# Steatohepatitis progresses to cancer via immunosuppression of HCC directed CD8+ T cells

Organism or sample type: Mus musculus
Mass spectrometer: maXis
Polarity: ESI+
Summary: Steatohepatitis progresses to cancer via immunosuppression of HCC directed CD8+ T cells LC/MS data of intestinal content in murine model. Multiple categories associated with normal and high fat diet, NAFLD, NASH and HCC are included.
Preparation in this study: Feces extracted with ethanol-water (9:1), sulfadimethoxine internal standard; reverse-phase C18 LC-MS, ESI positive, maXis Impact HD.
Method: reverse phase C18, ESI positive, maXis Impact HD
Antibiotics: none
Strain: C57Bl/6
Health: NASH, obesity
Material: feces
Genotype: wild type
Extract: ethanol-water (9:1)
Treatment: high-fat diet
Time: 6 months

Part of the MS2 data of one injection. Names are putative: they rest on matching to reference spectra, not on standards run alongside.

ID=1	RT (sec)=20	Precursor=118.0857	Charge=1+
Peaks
118.086[100%] C5H12NO2+ precursor, 101.060[24%] C5H9O2+ (NH3 lost), 100.076[11%] C5H10NO+ (H2O lost), 83.050[2%]
ID: Composition C5H12NO2+; not identified further. Confidence 1.00.

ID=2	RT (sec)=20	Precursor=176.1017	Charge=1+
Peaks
159.076[100%] C6H11N2O3+ (NH3 lost), 176.101[60%] C6H14N3O3+ precursor, 113.069[21%] C5H9N2O+ (CH5NO2 lost), 116.070[6%] C5H10NO2+ (CH4N2O lost), 115.085[4%]
ID: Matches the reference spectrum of Citrulline. Formula C6H13N3O3, ion [M+H]+, structure N=C(O)NCCCC(N)C(=O)O. Compound class: Organic acids and derivatives / Carboxylic acids and derivatives.

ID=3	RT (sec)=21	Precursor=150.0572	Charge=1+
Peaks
150.057[100%] C5H12NO2S+ precursor, 104.052[52%] C4H10NS+ (CH2O2 lost), 133.031[49%] C5H9O2S+ (NH3 lost), 102.054[10%] C4H8NO2+ (CH4S lost)
ID: Best structure, with high confidence: Methionine, CSCCC(N)C(=O)O (C5H11NO2S, [M+H]+). Class: Carboxylic acids and derivatives. Confidence 0.91.
Candidates for C5H11NO2S [M+H]+, with the chance of each: 91% Methionine, CSCCC(N)C(=O)O | 9% something else

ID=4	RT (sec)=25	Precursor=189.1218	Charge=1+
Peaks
189.123[100%] C8H17N2O3+ precursor, 118.085[34%] C5H12NO2+ (C3H5NO lost), 143.118[18%] C7H15N2O+ (CH2O2 lost), 98.977[9%], 130.049[9%] C5H8NO3+ (C3H9N lost), 84.044[6%] C4H6NO+ (C4H11NO2 lost)
84.081[4%] C5H10N+ (C3H7NO3 lost), 147.111[4%] C6H15N2O2+ (C2H2O lost), 142.080[3%], 183.794[3%]
ID: C8H17N2O3+; most likely C8H16N2O3 as [M+H]+. No structure assigned. Class: Carboxylic acids and derivatives. Confidence 0.92.
Candidates for C8H16N2O3 [M+H]+, with the chance of each: 13% Ala-Val, CC(N)C(=O)NC(C(=O)O)C(C)C | 11% 2-(3-aminopropanoylamino)-3-methylbutanoic acid, CC(C)C(NC(=O)CCN)C(=O)O | 3% N-alpha-acetyllysine, CC(=O)NC(CCCCN)C(=O)O | 73% something else

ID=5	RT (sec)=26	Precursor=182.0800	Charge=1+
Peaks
182.080[100%] C9H12NO3+ precursor, 136.075[91%] C8H10NO+ (CH2O2 lost), 165.053[76%] C9H9O3+ (NH3 lost), 123.043[33%] C7H7O2+ (C2H5NO lost), 119.048[18%] C8H7O+ (CH5NO2 lost), 147.043[15%] C9H7O2+ (H2O + NH3 lost)
166.057[9%], 137.078[8%], 141.960[4%]
ID: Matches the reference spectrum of Tyrosine. Formula C9H11NO3, ion [M+H]+, structure c1(CC(N)C(=O)O)ccc(O)cc1. Belongs to Carboxylic acids and derivatives.

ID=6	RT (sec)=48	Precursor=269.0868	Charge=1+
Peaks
137.045[100%] C5H5N4O+ (C5H8O4 lost), 136.061[26%] C4H10NO4+ (C6H3N3O lost), 138.048[7%]
ID: Best structure, with high confidence: Inosine, O=c1nc[nH]c2c1ncn2C1OC(CO)C(O)C1O (C10H12N4O5, [M+H]+). Class: Purine nucleosides. Confidence 0.91.
Candidates for C10H12N4O5 [M+H]+, with the chance of each: 91% Inosine, O=c1nc[nH]c2c1ncn2C1OC(CO)C(O)C1O | 9% something else

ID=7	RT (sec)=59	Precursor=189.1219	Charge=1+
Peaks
86.096[100%] C5H12N+ (C3H5NO3 lost), 189.122[59%] C8H17N2O3+ precursor, 143.118[22%] C7H15N2O+ (CH2O2 lost), 129.101[16%] C6H13N2O+ (C2H4O2 lost), 130.100[15%], 98.973[12%]
104.057[11%], 130.086[11%] C6H12NO2+ (C2H5NO lost), 165.003[10%], 120.078[10%]
ID: C8H17N2O3+; most likely C8H16N2O3 as [M+H]+. No structure assigned. Class: Carboxylic acids and derivatives. Confidence 0.90.
Candidates for C8H16N2O3 [M+H]+, with the chance of each: 7% Gly-Leu, CC(C)CC(NC(=O)CN)C(=O)O | 4% Gly-Ile, CCC(C)C(NC(=O)CN)C(=O)O | 89% something else

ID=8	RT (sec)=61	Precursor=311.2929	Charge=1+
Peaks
311.293[100%] C20H39O2+ precursor, 265.252[78%] C18H33O+ (C2H6O lost), 247.241[39%] C18H31+ (C2H8O2 lost), 263.235[25%] C18H31O+ (C2H8O lost), 245.227[22%], 266.253[17%]
135.114[15%], 309.280[14%], 83.086[13%], 123.117[12%] C9H15+ (C11H24O2 lost)
ID: C20H39O2+; most likely C20H38O2 as [M+H]+. No structure assigned. Class: Fatty Acyls. Confidence 0.95.

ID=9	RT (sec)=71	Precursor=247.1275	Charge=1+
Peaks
247.129[100%] C10H19N2O5+ precursor, 118.086[55%] C5H12NO2+ (C5H7NO3 lost), 130.048[14%] C5H8NO3+ (C5H11NO2 lost), 184.097[13%] C9H14NO3+ (CH5NO2 lost), 230.099[12%], 229.118[9%] C10H17N2O4+ (H2O lost)
84.045[9%] C4H6NO+ (C6H13NO4 lost), 166.082[8%], 141.103[7%], 158.016[7%]
ID: C10H19N2O5+; most likely C10H18N2O5 as [M+H]+. No structure assigned. Class: Carboxylic acids and derivatives. Confidence 0.84.
Candidates for C10H18N2O5 [M+H]+, with the chance of each: 30% gamma-glutamylvaline, CC(C)C(NC(=O)CCC(N)C(=O)O)C(=O)O | 24% 2-amino-5-[[(1S)-1-carboxybutyl]amino]-5-oxopentanoic acid, CCCC(NC(=O)CCC(N)C(=O)O)C(=O)O | 46% something else

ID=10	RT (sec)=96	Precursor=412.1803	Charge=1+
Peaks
250.127[100%] C10H20NO6+ (C6H10O5 lost), 204.085[74%] C8H14NO5+, 126.053[24%] C6H8NO2+, 186.076[23%] C8H12NO4+, 144.065[20%] C6H10NO3+, 366.139[10%] C14H24NO10+ (C2H6O lost)
205.088[8%], 138.055[8%] C7H8NO2+, 251.131[7%], 410.202[5%]
ID: C16H30NO11+; most likely C16H29NO11 as [M+H]+. No structure assigned. Class: Organooxygen compounds. Confidence 0.98.
Candidates for C16H29NO11 [M+H]+, with the chance of each: 16% CCOC1OC(CO)C(O)C(OC2OC(CO)C(O)C(O)C2O)C1NC(C)=O (in silico) | 3% CCOC1OC(CO)C(O)C(OC2OC(CO)C(O)C(O)C2NC(C)=O)C1O | 81% something else

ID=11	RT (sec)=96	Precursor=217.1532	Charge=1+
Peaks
217.153[100%] C10H21N2O3+ precursor, 200.127[50%] C10H18NO3+ (NH3 lost), 100.075[20%] C5H10NO+ (C5H11NO2 lost), 154.121[19%] C9H16NO+ (CH5NO2 lost), 155.974[10%], 173.982[6%]
116.071[5%] C5H10NO2+ (C5H11NO lost), 201.128[5%], 147.110[5%], 118.083[4%]
ID: C10H21N2O3+; most likely C10H20N2O3 as [M+H]+. No structure assigned. Confidence 0.93.
Candidates for C10H20N2O3 [M+H]+, with the chance of each: 17% 2-(5-aminopentanoylamino)-3-methylbutanoic acid, CC(C)C(NC(=O)CCCCN)C(=O)O | 83% something else

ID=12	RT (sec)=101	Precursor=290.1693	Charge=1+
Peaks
201.122[100%] C9H17N2O3+ (C3H7NO2 lost), 173.127[79%] C8H17N2O2+ (C4H7NO3 lost), 86.096[72%] C5H12N+, 143.119[51%], 272.160[46%] C12H22N3O4+ (H2O lost), 185.161[43%]
120.064[38%] C4H10NO3+ (C8H14N2O2 lost), 120.083[31%], 84.080[30%] C5H10N+, 202.126[28%]
ID: C12H24N3O5+; most likely C12H23N3O5 as [M+H]+. No structure assigned. Confidence 0.93.

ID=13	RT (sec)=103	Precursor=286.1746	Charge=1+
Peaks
286.175[100%] C13H24N3O4+ precursor, 215.137[73%] C10H19N2O3+ (C3H5NO lost), 171.149[38%] C9H19N2O+ (C4H5NO3 lost), 141.102[35%] C7H13N2O+ (C6H11NO3 lost), 244.165[33%] C11H22N3O3+ (C2H2O lost), 116.069[26%] C5H10NO2+ (C8H14N2O2 lost)
257.243[23%], 169.097[21%] C8H13N2O2+ (C5H11NO2 lost), 86.097[15%], 130.085[15%] C6H12NO2+ (C7H12N2O2 lost)
ID: C13H24N3O4+; most likely C13H23N3O4 as [M+H]+. No structure assigned. Confidence 0.92.

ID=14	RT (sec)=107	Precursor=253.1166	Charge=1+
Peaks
253.117[100%] C12H17N2O4+ precursor, 166.085[78%] C9H12NO2+ (C3H5NO2 lost), 120.080[35%] C8H10N+ (C4H7NO4 lost), 207.111[15%] C11H15N2O2+ (CH2O2 lost), 86.097[11%] C5H12N+ (C7H5NO4 lost), 235.107[9%] C12H15N2O3+ (H2O lost)
167.088[6%], 147.112[5%], 84.081[4%] C5H10N+ (C7H7NO4 lost)
ID: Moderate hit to Ser-phe, NC(CO)C(=O)NC(Cc1ccccc1)C(=O)O; C12H16N2O4 as [M+H]+. The formula is firmer than the structure. Compound class: Organic acids and derivatives / Carboxylic acids and derivatives.

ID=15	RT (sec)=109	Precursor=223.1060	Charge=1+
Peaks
223.106[100%] C11H15N2O3+ precursor, 166.085[91%] C9H12NO2+ (C2H3NO lost), 120.080[75%] C8H10N+ phenylalanine immonium, 177.100[37%] C10H13N2O+ (CH2O2 lost), 86.097[8%], 129.100[8%]
167.089[6%], 147.111[5%], 131.047[5%] C9H7O+ (C2H8N2O2 lost), 121.082[4%]
ID: [M+H]+, C11H14N2O3, c1ccccc1CC(NC(=O)CN)C(=O)O, Glycyl-L-phenylalanine [level 2]. Belongs to Organic acids and derivatives > Carboxylic acids and derivatives.

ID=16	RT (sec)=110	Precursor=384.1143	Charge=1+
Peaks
252.071[100%] C9H10N5O4+ (C5H8O4 lost), 384.114[57%] C14H18N5O8+ precursor, 382.214[20%], 162.075[19%] C6H12NO4+, 188.056[13%] C8H6N5O+ (C6H12O7 lost), 381.886[13%]
192.051[12%] C7H6N5O2+ (C7H12O6 lost), 201.122[10%], 187.106[10%], 129.100[9%]
ID: [M+H]+ of C14H17N5O8. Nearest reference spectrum S-N6-succinyladenosine, O=C(O)CC(Nc1ncnc2c1ncn2C1OC(CO)C(O)C1O)C(=O)O; the fit is partial, so an isomer is as likely. (Purine nucleosides)

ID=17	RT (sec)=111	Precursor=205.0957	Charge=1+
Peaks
188.069[100%] C11H10NO2+ (NH3 lost), 146.059[29%] C9H8NO+ (C2H5NO lost), 205.096[26%] C11H13N2O2+ precursor, 189.073[9%], 118.064[7%] C8H8N+ (C3H5NO2 lost), 144.080[7%] C10H10N+ (CH3NO2 lost)
159.091[6%] C10H11N2+ (CH2O2 lost)
ID: Putatively Tryptophan (C11H12N2O2, [M+H]+): NC(Cc1c[nH]c2ccccc12)C(=O)O Alternative with the same formula: O=C(O)CNCc1c[nH]c2ccccc12. Belongs to Indoles and derivatives.

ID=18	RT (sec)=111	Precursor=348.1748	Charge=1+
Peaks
189.086[100%] C7H13N2O4+ (C7H13NO3 lost), 217.079[91%], 348.174[58%] C14H26N3O7+ precursor, 86.096[51%] C5H12N+, 219.133[40%] C9H19N2O4+ (C5H7NO3 lost), 126.054[30%] C6H8NO2+
132.101[27%] C6H14NO2+, 197.129[27%] C10H17N2O2+ (C4H9NO5 lost), 136.074[24%] C8H10NO+, 216.092[20%]
ID: C14H26N3O7+; most likely C14H25N3O7 as [M+H]+. No structure assigned. Confidence 0.94.

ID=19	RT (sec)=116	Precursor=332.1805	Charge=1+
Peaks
86.097[100%] C5H12N+, 201.086[85%] C8H13N2O4+ (C6H13NO2 lost), 332.181[70%] C14H26N3O6+ precursor, 203.138[57%] C9H19N2O3+ (C5H7NO3 lost), 330.200[46%], 173.090[33%]
132.102[29%] C6H14NO2+, 217.117[29%] C9H17N2O4+ (C5H9NO2 lost), 243.131[26%] C11H19N2O4+ (C3H7NO2 lost), 120.081[23%] C8H10N+
ID: C14H26N3O6+; most likely C14H25N3O6 as [M+H]+. No structure assigned. Confidence 0.95.
Candidates for C14H25N3O6 [M+H]+, with the chance of each: 7% Glu-Ala-Leu, CC(C)CC(NC(=O)C(C)NC(=O)C(N)CCC(=O)O)C(=O)O | 4% Glu-Ala-Ile, CCC(C)C(NC(=O)C(C)NC(=O)C(N)CCC(=O)O)C(=O)O | 89% something else

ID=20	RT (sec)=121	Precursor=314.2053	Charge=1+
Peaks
215.137[100%] C10H19N2O3+ (C5H9NO lost), 314.204[76%] C15H28N3O4+ precursor, 86.096[17%] C5H12N+, 197.128[16%] C10H17N2O2+ (C5H11NO2 lost), 157.094[9%], 129.102[9%] C6H13N2O+ (C9H15NO3 lost)
116.069[8%] C5H10NO2+ (C10H18N2O2 lost), 120.082[6%], 185.094[6%] C13H13O+ (C2H15N3O3 lost), 199.179[5%] C11H23N2O+ (C4H5NO3 lost)
ID: C15H28N3O4+; most likely C15H27N3O4 as [M+H]+. No structure assigned. Confidence 0.91.

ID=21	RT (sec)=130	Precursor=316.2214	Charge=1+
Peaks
199.144[100%] C10H19N2O2+ (C5H11NO2 lost), 86.097[68%] C5H12N+, 171.149[52%] C9H19N2O+ (C6H11NO3 lost), 173.125[43%], 116.071[28%], 316.222[27%] C15H30N3O4+ precursor
215.135[22%], 201.121[21%] C9H17N2O3+ (C6H13NO lost), 136.076[21%] C8H10NO+ (C7H20N2O3 lost), 110.071[18%] C5H8N3+
ID: C15H30N3O4+; most likely C15H29N3O4 as [M+H]+. No structure assigned. Confidence 0.93.

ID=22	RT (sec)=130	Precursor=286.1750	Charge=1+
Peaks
116.070[100%] C5H10NO2+ (C8H14N2O2 lost), 143.117[58%] C7H15N2O+ (C6H9NO3 lost), 171.111[46%] C8H15N2O2+ (C5H9NO2 lost), 86.097[27%] C5H12N+, 129.102[20%] C6H13N2O+ (C7H11NO3 lost), 286.172[14%] C13H24N3O4+ precursor
257.244[11%], 117.074[9%], 84.045[9%] C4H6NO+, 144.117[8%]
ID: C13H24N3O4+; most likely C13H23N3O4 as [M+H]+. No structure assigned. Class: Carboxylic acids and derivatives. Confidence 0.94.
Candidates for C13H23N3O4 [M+H]+, with the chance of each: 26% Gly-Leu-Pro, CC(C)CC(NC(=O)CN)C(=O)N1CCCC1C(=O)O | 11% Gly-Ile-Pro, CCC(C)C(NC(=O)CN)C(=O)N1CCCC1C(=O)O | 5% CC(C)CC(N)C(=O)NCC(=O)N1CCCC1C(=O)O | 58% something else

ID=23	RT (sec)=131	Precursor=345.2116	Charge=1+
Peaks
214.116[100%] C9H16N3O3+ (C6H13NO2 lost), 86.096[91%] C5H12N+, 227.175[87%] C12H23N2O2+ (C3H6N2O3 lost), 186.122[71%] C8H16N3O2+ (C7H13NO3 lost), 203.081[58%], 215.137[53%] C10H19N2O3+ (C5H10N2O2 lost)
345.214[42%] C15H29N4O5+ precursor, 116.069[38%] C5H10NO2+, 199.179[30%] C11H23N2O+ (C4H6N2O4 lost), 343.710[28%]
ID: C15H29N4O5+; most likely C15H28N4O5 as [M+H]+. No structure assigned. Confidence 0.95.
Candidates for C15H28N4O5 [M+H]+, with the chance of each: 7% Asn-Val-Ile, CCC(C)C(NC(=O)C(NC(=O)C(N)CC(N)=O)C(C)C)C(=O)O | 5% Asn-Val-Leu, CC(C)CC(NC(=O)C(NC(=O)C(N)CC(N)=O)C(C)C)C(=O)O | 3% Asn-Ile-Val, CCC(C)C(NC(=O)C(N)CC(N)=O)C(=O)NC(C(=O)O)C(C)C | 85% something else

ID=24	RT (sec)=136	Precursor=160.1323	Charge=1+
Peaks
160.132[100%] C8H18NO2+ precursor, 86.096[73%] C5H12N+ (C3H6O2 lost), 114.128[27%] C7H16N+ (CH2O2 lost)
ID: Composition C8H18NO2+; not identified further. Confidence 1.00.

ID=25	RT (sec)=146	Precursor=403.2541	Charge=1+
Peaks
86.097[100%] C5H12N+, 233.147[84%] C10H21N2O4+ (C8H14N2O2 lost), 116.069[65%] C5H10NO2+, 143.119[50%], 201.123[50%] C9H17N2O3+, 173.127[37%] C8H17N2O2+
187.141[34%], 284.193[29%], 385.247[29%], 129.103[28%]
ID: C18H35N4O6+; most likely C18H34N4O6 as [M+H]+. No structure assigned. Confidence 0.93.

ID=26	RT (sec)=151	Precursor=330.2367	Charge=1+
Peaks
199.143[100%] C10H19N2O2+ (C6H13NO2 lost), 213.158[63%] C11H21N2O2+ (C5H11NO2 lost), 330.238[52%] C16H32N3O4+ precursor, 171.147[52%] C9H19N2O+ (C7H13NO3 lost), 328.222[46%], 185.164[27%] C10H21N2O+ (C6H11NO3 lost)
86.096[26%] C5H12N+, 229.154[25%] C11H21N2O3+ (C5H11NO lost), 231.164[25%], 311.293[22%]
ID: C16H32N3O4+; most likely C16H31N3O4 as [M+H]+. No structure assigned. Confidence 0.97.

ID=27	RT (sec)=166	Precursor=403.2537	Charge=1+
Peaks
233.148[100%] C10H21N2O4+ (C8H14N2O2 lost), 86.097[82%], 272.161[50%], 143.117[48%] C7H15N2O+, 403.251[33%] C18H35N4O6+ precursor, 129.102[29%] C6H13N2O+
116.070[28%] C5H10NO2+, 385.241[25%] C18H33N4O5+ (H2O lost), 171.112[25%] C8H15N2O2+, 173.127[23%] C8H17N2O2+
ID: C18H35N4O6+; most likely C18H34N4O6 as [M+H]+. No structure assigned. Confidence 0.95.

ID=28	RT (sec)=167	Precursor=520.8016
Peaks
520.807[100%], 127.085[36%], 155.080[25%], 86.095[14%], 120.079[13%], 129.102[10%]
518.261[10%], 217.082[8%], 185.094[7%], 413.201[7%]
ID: No annotation.

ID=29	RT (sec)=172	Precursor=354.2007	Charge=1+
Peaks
116.070[100%] C5H10NO2+, 126.055[58%] C6H8NO2+, 211.144[56%] C11H19N2O2+ (C6H9NO3 lost), 239.140[43%] C15H17N3+•, 98.059[27%] C5H8NO+, 240.139[25%]
354.196[21%] C17H28N3O5+ precursor, 120.081[19%] C8H10N+, 117.072[15%], 221.129[13%] C12H17N2O2+ (C5H11NO3 lost)
ID: C17H28N3O5+; most likely C17H27N3O5 as [M+H]+. No structure assigned. Class: Carboxylic acids and derivatives. Confidence 0.91.
Candidates for C17H27N3O5 [M+H]+, with the chance of each: 12% CCC(C)C(NC(=O)C1CCCN1C=O)C(=O)N1CCCC1C(=O)O (in silico) | 6% CC(C)CC(NC(=O)C1CCCN1C=O)C(=O)N1CCCC1C(=O)O (in silico) | 82% something else

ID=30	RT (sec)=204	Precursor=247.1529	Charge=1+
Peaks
229.142[100%] C12H21O4+ (H2O lost), 211.131[39%] C12H19O3+ (2 H2O lost), 147.118[12%], 230.146[8%], 193.116[8%], 157.104[6%]
165.125[6%], 175.111[5%] C12H15O+ (H8O4 lost)
ID: Composition C12H23O5+; not identified further. Another ion of the same compound would help confirm this. Confidence 0.97.

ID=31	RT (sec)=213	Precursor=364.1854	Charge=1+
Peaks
364.186[100%] C18H26N3O5+ precursor, 336.191[72%] C17H26N3O4+ (CO lost), 221.129[15%], 337.193[14%], 320.196[13%] C17H26N3O3+ (CO2 lost), 110.060[13%] C6H8NO+
292.203[12%], 207.112[11%] C11H15N2O2+ (C7H11NO3 lost), 223.146[10%] C17H19+ (CH7N3O5 lost), 239.139[9%] C12H19N2O3+ (C6H7NO2 lost)
ID: Composition C18H26N3O5+; not identified further. Confidence 0.92.

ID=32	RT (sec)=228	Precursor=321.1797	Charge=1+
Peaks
321.181[100%] C17H25N2O4+ precursor, 178.086[65%] C10H12NO2+ (C7H13NO2 lost), 168.101[61%] C9H14NO2+ (C8H11NO2 lost), 303.170[55%] C17H23N2O3+ (H2O lost), 126.090[34%] C7H12NO+ (C10H13NO3 lost), 221.151[26%] C14H21O2+ (C3H4N2O2 lost)
150.091[25%] C9H12NO+ (C8H13NO3 lost), 239.155[22%], 304.175[21%], 136.080[21%]
ID: Tentative composition C17H25N2O4+. Confidence 0.83.

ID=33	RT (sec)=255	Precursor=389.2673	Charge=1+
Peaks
371.257[100%] C24H35O3+ (H2O lost), 353.247[56%] C24H33O2+ (2 H2O lost), 389.267[36%] C24H37O4+ precursor, 372.261[18%], 354.248[14%], 335.237[9%] C24H31O+ (3 H2O lost)
159.118[9%], 145.102[7%], 341.251[7%], 129.068[6%] C10H9+
ID: Composition C24H37O4+; not identified further. Class: Steroids and steroid derivatives. Confidence 1.00.

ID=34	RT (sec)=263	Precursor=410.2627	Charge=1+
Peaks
295.201[100%] C16H27N2O3+ (C5H9NO2 lost), 196.131[95%], 168.136[33%] C10H18NO+, 267.204[24%] C15H27N2O2+ (C6H9NO3 lost), 410.262[24%] C21H36N3O5+ precursor, 116.070[19%] C5H10NO2+
296.198[18%] C20H26NO+ (CH10N2O4 lost), 354.250[17%] C19H34N2O4+•, 408.247[16%], 197.136[14%]
ID: C21H36N3O5+; most likely C21H35N3O5 as [M+H]+. No structure assigned. Class: Carboxylic acids and derivatives. Confidence 0.93.

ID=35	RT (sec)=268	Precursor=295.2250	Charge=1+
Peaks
277.214[100%] C18H29O2+ (H2O lost), 295.229[46%], 171.103[18%], 99.079[17%] C6H11O+ (C12H20O2 lost), 151.112[16%] C10H15O+ (C8H16O2 lost), 179.137[13%]
161.126[12%], 214.127[12%], 278.139[11%], 250.133[11%]
ID: Composition C18H31O3+; not identified further. Confidence 0.99.

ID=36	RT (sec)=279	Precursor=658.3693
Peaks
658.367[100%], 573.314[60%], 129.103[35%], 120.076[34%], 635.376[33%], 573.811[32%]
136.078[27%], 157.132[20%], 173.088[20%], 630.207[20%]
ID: No annotation.

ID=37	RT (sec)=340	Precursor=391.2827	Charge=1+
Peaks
355.262[100%] C24H35O2+ (2 H2O lost), 373.274[30%] C24H37O3+ (H2O lost), 356.266[21%], 391.282[9%] C24H39O4+ precursor, 213.162[7%] C16H21+ (C8H18O4 lost), 374.274[6%]
337.252[5%] C24H33O+ (3 H2O lost), 145.099[5%] C11H13+, 199.146[4%] C15H19+ (C9H20O4 lost), 159.115[4%] C12H15+
ID: Composition C24H39O4+; not identified further. Class: Steroids and steroid derivatives. Confidence 1.00.

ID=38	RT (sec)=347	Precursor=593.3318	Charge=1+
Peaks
303.168[100%] C17H23N2O3+, 180.101[81%] C10H14NO2+, 593.333[53%] C33H45N4O6+ precursor, 468.248[20%], 304.169[14%], 343.165[14%] C19H23N2O4+
344.169[12%], 181.104[7%], 164.069[6%], 124.077[4%]
ID: C33H45N4O6+; most likely C33H44N4O6 as [M+H]+. No structure assigned. Class: Tetrapyrroles and derivatives. Confidence 0.97.
Candidates for C33H44N4O6 [M+H]+, with the chance of each: 47% Urobilinogen, CCC1=C(C)C(Cc2[nH]c(Cc3[nH]c(CC4NC(=O)C(C)=C4CC)c(C)c3CCC(=O)O)c(CCC(=O)O)c2C)NC1=O | 14% CCC1=C(C)C(Cc2[nH]c(Cc3[nH]c(CC4NC(=O)C(CC)=C4C)c(C)c3CCC(=O)O)c(CCC(=O)O)c2C)NC1=O | 39% something else
